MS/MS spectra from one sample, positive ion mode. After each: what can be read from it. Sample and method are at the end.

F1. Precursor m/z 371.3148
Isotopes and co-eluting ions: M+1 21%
71.086 (15) [C5H11+] 72.089 (5) 83.049 (4) [C5H7O+] 101.060 (46) [C5H9O2+] 102.063 (17) 103.064 (2) 111.044 (64) [C6H7O2+] 112.047 (22) 129.055 (100) [C6H9O3+] 130.058 (40) 131.059 (4) 147.065 (76) [C6H11O4+] 148.068 (31) 149.069 (6) 242.183 (3) 260.194 (3)
-> [M+H]+ of C22H42O4. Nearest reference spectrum Di(2-ethylhexyl) adipate, CCCCC(CC)COC(=O)CCCCC(=O)OCC(CC)CCCC; the fit is partial, so an isomer is as likely. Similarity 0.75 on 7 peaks. Elutes at 1583 s. Collision energy 25.

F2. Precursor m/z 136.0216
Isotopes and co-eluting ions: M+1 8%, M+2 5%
93.876 (1) 94.065 (2) 109.011 (4) [C6H5S+ (HCN lost)] 136.021 (100) [C7H6NS+ precursor]
-> Composition C7H6NS+; not identified further. Elutes at 1583 s. Collision energy 25.

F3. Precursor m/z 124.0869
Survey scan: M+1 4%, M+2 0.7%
53.956 (2) 83.049 (3) 83.060 (6) [C4H7N2+ (C2H3N lost)] 124.087 (100) [C6H10N3+ precursor]
-> Composition C6H10N3+; not identified further. Elutes at 1591 s. Collision energy 25.

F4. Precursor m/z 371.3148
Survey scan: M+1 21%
71.086 (13) [C5H11+] 83.049 (3) [C5H7O+] 101.060 (36) [C5H9O2+] 111.044 (60) [C6H7O2+] 112.047 (3) 129.055 (100) [C6H9O3+] 130.058 (4) 147.065 (72) [C6H11O4+] 148.069 (3) 241.180 (3) [C14H25O3+ (*C(=O)CCCCC(=O)OCC(CC)CCCC)] 259.190 (5) [C14H27O4+ (*OC(=O)CCCCC(=O)OCC(CC)CCCC)]
-> [M+H]+, C22H42O4, CCCCC(CC)COC(=O)CCCCC(=O)OCC(CC)CCCC, Di(2-ethylhexyl) adipate [level 2]. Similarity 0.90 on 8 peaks. Elutes at 1592 s. Collision energy 25.

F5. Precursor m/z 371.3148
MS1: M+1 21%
71.086 (14) [C5H11+] 83.049 (4) [C5H7O+] 101.060 (40) [C5H9O2+] 102.063 (4) 111.044 (62) [C6H7O2+] 112.047 (8) 129.054 (100) [C6H9O3+] 130.058 (15) 147.065 (67) [C6H11O4+] 148.068 (10) 241.180 (3) [C14H25O3+ (*C(=O)CCCCC(=O)OCC(CC)CCCC)] 259.190 (3) [C14H27O4+ (*OC(=O)CCCCC(=O)OCC(CC)CCCC)]
-> Putatively Di(2-ethylhexyl) adipate (C22H42O4, [M+H]+): CCCCC(CC)COC(=O)CCCCC(=O)OCC(CC)CCCC. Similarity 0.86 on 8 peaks. Elutes at 1593 s. Collision energy 25.

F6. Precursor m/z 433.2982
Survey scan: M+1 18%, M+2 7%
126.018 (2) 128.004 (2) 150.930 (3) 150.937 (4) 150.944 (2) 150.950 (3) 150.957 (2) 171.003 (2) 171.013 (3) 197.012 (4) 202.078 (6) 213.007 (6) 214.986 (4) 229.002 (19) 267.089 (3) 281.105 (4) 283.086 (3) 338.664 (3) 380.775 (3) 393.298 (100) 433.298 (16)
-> Not annotated. Elutes at 1593 s. Collision energy 25.

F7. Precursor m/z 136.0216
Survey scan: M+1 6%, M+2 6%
65.062 (1) 91.054 (1) 109.011 (4) [C6H5S+ (HCN lost)] 136.021 (100) [C7H6NS+ precursor]
-> Composition C7H6NS+; not identified further. Elutes at 1601 s. Collision energy 25.

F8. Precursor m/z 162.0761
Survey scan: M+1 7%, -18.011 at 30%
69.945 (6) 70.065 (17) [C4H8N+ (C2H4O4 lost)] 73.028 (100) [C3H5O2+ (C3H7NO2 lost)] 81.928 (6) 116.071 (71) [C5H10NO2+ (CH2O2 lost)] 127.018 (8) 127.136 (6) 130.839 (7) 162.076 (15) [C6H12NO4+ precursor]
-> Composition C6H12NO4+; not identified further. Elutes at 1602 s. Collision energy 25.

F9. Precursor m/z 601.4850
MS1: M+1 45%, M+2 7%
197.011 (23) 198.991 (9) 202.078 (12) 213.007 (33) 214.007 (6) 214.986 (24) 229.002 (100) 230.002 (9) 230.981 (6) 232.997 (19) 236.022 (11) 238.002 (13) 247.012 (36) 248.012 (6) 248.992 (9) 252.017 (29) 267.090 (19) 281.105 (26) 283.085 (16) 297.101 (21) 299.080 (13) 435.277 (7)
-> Unassigned. Elutes at 1603 s. Collision energy 25.

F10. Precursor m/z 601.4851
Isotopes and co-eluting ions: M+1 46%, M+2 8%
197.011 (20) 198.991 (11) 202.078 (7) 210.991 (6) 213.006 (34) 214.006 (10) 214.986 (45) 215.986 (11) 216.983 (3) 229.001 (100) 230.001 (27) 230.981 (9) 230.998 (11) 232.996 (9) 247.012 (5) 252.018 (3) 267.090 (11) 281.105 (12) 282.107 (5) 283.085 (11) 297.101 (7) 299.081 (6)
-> Not annotated. Elutes at 1611 s. Collision energy 25.

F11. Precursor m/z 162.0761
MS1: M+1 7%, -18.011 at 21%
58.078 (5) 70.065 (12) [C4H8N+ (C2H4O4 lost)] 73.005 (5) 73.028 (100) [C3H5O2+ (C3H7NO2 lost)] 116.071 (61) [C5H10NO2+ (CH2O2 lost)] 144.066 (5) [C6H10NO3+ (H2O lost)] 162.076 (20) [C6H12NO4+ precursor]
-> Composition C6H12NO4+; not identified further. Elutes at 1613 s. Collision energy 25.

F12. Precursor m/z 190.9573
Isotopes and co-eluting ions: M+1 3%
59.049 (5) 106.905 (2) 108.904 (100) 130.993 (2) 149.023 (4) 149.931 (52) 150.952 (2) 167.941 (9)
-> Unknown. Elutes at 1613 s. Collision energy 25.

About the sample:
Species: Homo sapiens
Instrument: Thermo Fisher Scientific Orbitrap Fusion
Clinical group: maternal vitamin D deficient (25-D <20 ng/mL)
Material: infant stool
Extract: methanol
This injection: sample source: Infant Stool MS Ionization; vitamin d status: Low; chromatography: Reversed phase; Phenomenex Luna C18 (100 mm x 1 mm, 3-micron, 100 angstrom Pore)
Dataset: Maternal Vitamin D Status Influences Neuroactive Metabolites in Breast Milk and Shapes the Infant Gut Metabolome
